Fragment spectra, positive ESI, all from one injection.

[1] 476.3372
strong (>30%): 193.1590 [C13H21O+] 175.1483 [C13H19+] 135.1169 [C10H15+] 133.1012 [C10H13+]
medium (5-30%): 412.1214 381.3002 [C23H41O4+ (C5H5NO lost)] 249.1842 [C16H25O2+] 229.1811 221.1541 [C14H21O2+] 211.1695 [C13H23O2+] 161.0961 [C11H13O+] 153.1272 [C10H17O+] 141.0910 [C8H13O2+] 123.1163 [C9H15+] 119.0856 [C9H11+] 109.1012 [C8H13+] 107.0854 [C8H11+] 99.0444 [C5H7O2+] 95.0856 [C7H11+] 93.0700 [C7H9+] 81.0701 [C6H9+]
weak (<5%): 105.0704 [C8H9+] 91.0543 [C7H7+] 85.0647 [C5H9O+]
Interpretation: Tentative composition C28H46NO5+. It comes off at 11.2 min.

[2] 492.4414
strong (>30%): 172.1333 [C9H18NO2+] 140.1071 [C8H14NO+]
medium (5-30%): 492.4407 [precursor] 97.1015 [C7H13+] 95.0857 [C7H11+]
Interpretation: The ion is C31H58NO3+. It comes off at 11.4 min.

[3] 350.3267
strong (>30%): 333.3004 [C19H41O4+ (NH3 lost)] 151.0967 [C6H15O4+] 89.0599 87.0442 [C4H7O2+] 85.1014 [C6H13+]
medium (5-30%): 309.2249 133.0861 107.0703 [C4H11O3+]
weak (<5%): 99.1170 [C7H15+]
Interpretation: Ion C19H44NO4+, likely [M+NH4]+ of C19H40O4; structure open. Likely class: Organooxygen compounds. It comes off at 10.9 min.
Structure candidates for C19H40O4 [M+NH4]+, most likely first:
- 2-[2-(2-tridecoxyethoxy)ethoxy]ethanol, CCCCCCCCCCCCCOCCOCCOCCO 0.46
- 2-[2-[2-(11-methyldodecoxy)ethoxy]ethoxy]ethanol, CC(C)CCCCCCCCCCOCCOCCOCCO 0.05
- CCCCCCCCCCCCOCCCOCCOCCO (in silico) 0.03
- other 0.46

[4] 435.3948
strong (>30%): 171.1495 [C9H19N2O+] 154.1229 [C9H16NO+]
medium (5-30%): 362.7061 298.3215 241.8404 160.0966 133.0861 109.1013 [C8H13+] 89.0599
Interpretation: The ion is C27H51N2O2+. It comes off at 11.4 min.

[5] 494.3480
strong (>30%): 229.1802 [C13H25O3+]
medium (5-30%): 383.2798 [C22H39O5+] 85.1014 [C6H13+]
Interpretation: Ion C28H48NO6+; neutral C28H47NO6, RDBE 6; structure open. It comes off at 11.4 min.

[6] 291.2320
strong (>30%): 291.2321 [precursor] 273.2217 [C19H29O+ (H2O lost)] 255.2112 [C19H27+ (2 H2O lost)] 113.0597 [C6H9O2+] 85.0650 [C5H9O+]
medium (5-30%): 231.2112 [C17H27+ (C2H4O2 lost)] 215.1797 [C16H23+ (C3H8O2 lost)] 213.1648 [C16H21+ (C3H10O2 lost)] 199.1485 173.1328 [C13H17+] 163.0759 [C10H11O2+] 159.1172 [C12H15+] 149.1329 [C11H17+] 147.1171 [C11H15+] 145.1013 [C11H13+] 135.1167 [C10H15+] 133.1014 [C10H13+] 131.0857 [C10H11+] 123.1168 [C9H15+] 121.1013 [C9H13+] 119.0855 [C9H11+] 109.1014 [C8H13+] 107.0856 [C8H11+] 105.0700 [C8H9+] 95.0857 [C7H11+] 93.0699 [C7H9+] 89.0597 81.0700 [C6H9+]
Interpretation: The ion is C19H31O2+. It comes off at 10.9 min.

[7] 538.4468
strong (>30%): 154.1228 [C9H16NO+]
medium (5-30%): 462.3952 [C29H52NO3+ (C3H8O2 lost)] 418.3691 [C27H48NO2+] 274.2015 [C14H28NO4+] 181.1220 [C11H17O2+] 109.1014 [C8H13+]
Interpretation: The ion is C32H60NO5+. It comes off at 11.9 min.

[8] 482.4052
strong (>30%): 465.3791 [C25H53O7+ (NH3 lost)] 283.1754 [C12H27O7+] 133.0860 89.0598
medium (5-30%): 357.0687 301.0599 299.0567 225.0620 223.0638 177.1124 85.1014 [C6H13+]
weak (<5%): 300.0624 227.0410 225.0428
Interpretation: Ion C25H56NO7+, likely [M+NH4]+ of C25H52O7; structure open. Likely class: Organooxygen compounds. It comes off at 11.0 min.
Structure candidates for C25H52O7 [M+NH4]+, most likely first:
- CCCCCCCCCCCCCOCCOCCOCCOCCOCCOCCO 0.30
- CC(C)CCCCCCCCCCOCCOCCOCCOCCOCCOCCO 0.09
- other 0.61

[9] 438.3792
strong (>30%): 421.3531 [C23H49O6+ (NH3 lost)] 239.1491 [C10H23O6+] 133.0860 89.0599 85.1014 [C6H13+]
medium (5-30%): 209.1176 177.1125 151.0965 [C6H15O4+] 103.0755 [C5H11O2+] 103.0391 [C4H7O3+] 83.0859 [C6H11+]
weak (<5%): 195.1226 [C8H19O5+] 163.0758 125.0962 [C8H13O+] 111.1169 [C8H15+] 87.0442 [C4H7O2+]
Interpretation: Ion C23H52NO6+, likely [M+NH4]+ of C23H48O6; structure open. Likely class: Organooxygen compounds. It comes off at 10.9 min.
Structure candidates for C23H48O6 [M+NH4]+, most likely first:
- 2-[2-[2-[2-(2-tridecoxyethoxy)ethoxy]ethoxy]ethoxy]ethanol, CCCCCCCCCCCCCOCCOCCOCCOCCOCCO 0.30
- other 0.70

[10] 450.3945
strong (>30%): 107.0856 [C8H11+]
medium (5-30%): 282.2798 [C18H36NO+] 169.1226 [C10H17O2+] 151.1118 [C10H15O+] 133.1009 [C10H13+] 123.1169 [C9H15+] 95.0492 [C6H7O+]
weak (<5%): 168.1384 [C10H18NO+]
Interpretation: Tentative composition C28H52NO3+. It comes off at 11.5 min.

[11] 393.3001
strong (>30%): 239.1643 [C14H23O3+] 221.1539 [C14H21O2+] 113.0598 [C6H9O2+] 95.0493 [C6H7O+]
medium (5-30%): 203.1432 [C14H19O+] 185.1328 [C14H17+] 145.1012 [C11H13+] 121.1012 [C9H13+] 109.1015 [C8H13+] 81.0702 [C6H9+]
weak (<5%): 163.1120 [C11H15O+] 161.1327 [C12H17+] 159.1172 [C12H15+]
Interpretation: The ion is C24H41O4+. It comes off at 11.1 min.

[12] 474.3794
strong (>30%): 213.1487 [C12H21O3+]
medium (5-30%): 303.2167 [C16H31O5+] 137.1329 [C10H17+] 131.1067 [C7H15O2+] 109.1013 [C8H13+] 81.0701 [C6H9+]
weak (<5%): 173.1177 [C9H17O3+]
Interpretation: The ion is C26H52NO6+. It comes off at 11.6 min.

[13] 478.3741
strong (>30%): 199.1330 [C11H19O3+]
medium (5-30%): 385.2949 [C22H41O5+ (C3H11NO2 lost)] 341.2693 273.1699 229.1439 [C12H21O4+] 213.1489 [C12H21O3+] 201.1485 [C11H21O3+] 183.1382 [C11H19O2+] 173.1175 [C9H17O3+] 155.1068 [C9H15O2+] 139.1119 [C9H15O+] 121.0861 [C5H13O3+] 109.1013 [C8H13+] 103.0755 [C5H11O2+] 75.0444 [C3H7O2+]
weak (<5%): 275.1850 [C14H27O5+]
Interpretation: Ion C25H52NO7+, likely [M+NH4]+ of C25H48O7; structure open. It comes off at 11.2 min.

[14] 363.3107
strong (>30%): 89.0598
medium (5-30%): 229.2165 [C14H29O2+] 131.1067 [C7H15O2+] 87.0442 [C4H7O2+] 85.1014 [C6H13+] 83.0857 [C6H11+]
weak (<5%): 287.2590 [C17H35O3+ (C3H8O2 lost)]
Interpretation: Ion C20H43O5+, likely [M+H]+ of C20H42O5; structure open. Likely class: Organooxygen compounds. It comes off at 10.9 min.

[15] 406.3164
strong (>30%): 185.1174 [C10H17O3+]
medium (5-30%): 313.2374 [C18H33O4+ (C3H11NO2 lost)] 271.1906 245.1750 [C13H25O4+] 169.1225 [C10H17O2+] 127.1119 [C8H15O+] 103.0755 [C5H11O2+] 95.0856 [C7H11+]
weak (<5%): 261.1711 129.1275 [C8H17O+]
Interpretation: Ion C21H44NO6+, likely [M+NH4]+ of C21H40O6; structure open. Likely class: Fatty Acyls. It comes off at 10.9 min.

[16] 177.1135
strong (>30%): 177.1136 [precursor] 136.0877 [C7H10N3+ (C2H3N lost)] 95.0606 [C5H7N2+ (C4H6N2 lost)]
medium (5-30%): 160.0875 [C9H10N3+ (NH3 lost)] 150.1027 [C8H12N3+ (HCN lost)] 149.0236 137.0952 [C7H11N3+•] 135.0770 135.0666 [C6H7N4+ (C3H6 lost)] 134.0714 [C7H8N3+ (C2H5N lost)] 124.0873 [C6H10N3+ (C3H3N lost)] 122.0713 [C6H8N3+ (C3H5N lost)] 109.0763 [C6H9N2+ (C3H4N2 lost)] 97.0761 [C5H9N2+ (C4H4N2 lost)] 96.0684 83.0607 [C4H7N2+ (C5H6N2 lost)] 82.0527
weak (<5%): 154.0954 135.0920 [C8H11N2+ (CH2N2 lost)] 120.0561 [C6H6N3+ (C3H7N lost)] 119.0608 [C7H7N2+ (C2H6N2 lost)] 111.0919 [C6H11N2+ (C3H2N2 lost)] 108.0559 [C5H6N3+ (C4H7N lost)] 107.0607 [C6H7N2+ (C3H6N2 lost)] 94.0653 [C6H8N+ (C3H5N3 lost)] 93.0451 [C5H5N2+ (C4H8N2 lost)] 83.0562 81.0452 [C4H5N2+ (C5H8N2 lost)]
Interpretation: The ion is C9H13N4+. It comes off at 11.8 min.

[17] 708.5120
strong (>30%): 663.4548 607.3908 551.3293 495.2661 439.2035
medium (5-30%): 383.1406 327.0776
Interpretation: No confident match or formula. It comes off at 11.7 min.

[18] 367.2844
strong (>30%): 221.1537 [C14H21O2+] 113.0597 [C6H9O2+] 95.0492 [C6H7O+]
medium (5-30%): 239.1643 [C14H23O3+] 223.1694 [C14H23O2+] 203.1431 185.1325 [C14H17+] 161.1326 [C12H17+] 145.1012 [C11H13+] 129.1274 [C8H17O+] 121.1012 [C9H13+] 119.0856 [C9H11+] 111.1169 [C8H15+] 109.1013 [C8H13+] 97.0648 [C6H9O+]
weak (<5%): 163.1118 [C11H15O+] 159.1169 [C12H15+]
Interpretation: The ion is C22H39O4+. It comes off at 10.9 min.

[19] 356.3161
strong (>30%): 228.1961 [C13H26NO2+] 212.2010 [C13H26NO+] 193.1589 [C13H21O+] 175.1483 [C13H19+] 127.1118 [C8H15O+] 109.1013 [C8H13+] 95.0856 [C7H11+]
medium (5-30%): 356.3189 [precursor] 211.1695 [C13H23O2+] 210.1850 [C13H24NO+] 195.1746 [C13H23O+] 177.1640 [C13H21+] 151.1483 [C11H19+] 149.1321 [C11H17+] 147.1169 [C11H15+] 137.0962 [C9H13O+] 135.1169 [C10H15+] 133.1013 [C10H13+] 121.1011 [C9H13+] 119.0856 [C9H11+] 111.1170 [C8H15+] 111.0805 [C7H11O+] 107.0854 [C8H11+] 97.1013 [C7H13+] 97.0648 [C6H9O+] 93.0700 [C7H9+] 83.0857 [C6H11+] 81.0701 [C6H9+]
Interpretation: The ion is C21H42NO3+. It comes off at 11.1 min.

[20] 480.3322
strong (>30%): 229.1802 [C13H25O3+] 199.1330 [C11H19O3+]
medium (5-30%): 429.3404 415.1894 394.4243 369.2635 [C21H37O5+] 215.1642 [C12H23O3+] 206.1567 189.1271 [C13H17O+] 125.1329 [C9H17+] 121.1015 [C9H13+] 109.1013 [C8H13+] 103.0751 [C5H11O2+] 95.0854 [C7H11+] 85.1015 [C6H13+] 81.0704 [C6H9+]
Interpretation: Tentative composition C27H46NO6+. It comes off at 11.3 min.

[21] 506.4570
strong (>30%): 186.1491 [C10H20NO2+] 154.1228 [C9H16NO+]
medium (5-30%): 506.4576 [precursor] 474.4317 [C31H56NO2+ (CH4O lost)] 109.1014 [C8H13+]
weak (<5%): 457.4039 [C31H53O2+ (CH7NO lost)] 137.0964 [C9H13O+] 95.0857 [C7H11+]
Interpretation: The ion is C32H60NO3+. It comes off at 11.8 min.

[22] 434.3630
strong (>30%): 213.1488 [C12H21O3+]
medium (5-30%): 434.3644 [precursor] 341.2688 273.2060 199.1330 [C11H19O3+] 197.1537 [C12H21O2+] 172.1333 [C9H18NO2+] 154.1228 [C9H16NO+] 127.1118 [C8H15O+] 109.1012 [C8H13+] 103.0755 [C5H11O2+] 81.0702 [C6H9+]
weak (<5%): 111.1170 [C8H15+]
Interpretation: Ion C27H48NO3+, likely [M+H]+ of C27H47NO3; structure open. It comes off at 11.2 min.

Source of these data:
Source given for the study: environmental samples
Mass spectrometer: Q Exactive
Setting: coral reef
Material: reef water dissolved organic matter
Project: Moorea2021 Diel PearlJam Recharge
Keywords: Coral reefs, DOM
MassIVE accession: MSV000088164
